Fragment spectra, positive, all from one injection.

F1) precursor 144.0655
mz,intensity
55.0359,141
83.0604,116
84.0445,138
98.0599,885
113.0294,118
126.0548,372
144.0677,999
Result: Unknown. tR 11.7 min. CE 40.

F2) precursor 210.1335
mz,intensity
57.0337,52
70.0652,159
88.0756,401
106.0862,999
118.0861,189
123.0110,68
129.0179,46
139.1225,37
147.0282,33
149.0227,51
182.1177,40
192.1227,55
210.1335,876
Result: The ion is C8H20NO5+. tR 11.7 min. CE 40.
Peak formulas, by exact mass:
- 57.0337 C3H5O+
- 70.0652 C4H8N+
- 88.0756 C4H10NO+
- 106.0862 C4H12NO2+
- 118.0861 C5H12NO2+ (C3H8O3 lost)
- 192.1227 C8H18NO4+ (H2O lost)
- 210.1335 C8H20NO5+ precursor

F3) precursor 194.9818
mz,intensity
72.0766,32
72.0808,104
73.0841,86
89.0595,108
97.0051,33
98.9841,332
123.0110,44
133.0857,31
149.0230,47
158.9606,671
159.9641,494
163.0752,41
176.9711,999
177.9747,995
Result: The ion is CH9O7P2+. Another ion of the same compound would help confirm this. tR 11.7 min. CE 40.
Peak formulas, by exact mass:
- 98.9841 H4O4P+ (CH5O3P lost)
- 158.9606 CH5O5P2+ (2 H2O lost)
- 176.9711 CH7O6P2+ (H2O lost)

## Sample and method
Mass spectrometer: Thermo Q Exactive HF-X Orbitrap
Method: data-dependent MS/MS, positive mode
Run type: pooled QC
Sample: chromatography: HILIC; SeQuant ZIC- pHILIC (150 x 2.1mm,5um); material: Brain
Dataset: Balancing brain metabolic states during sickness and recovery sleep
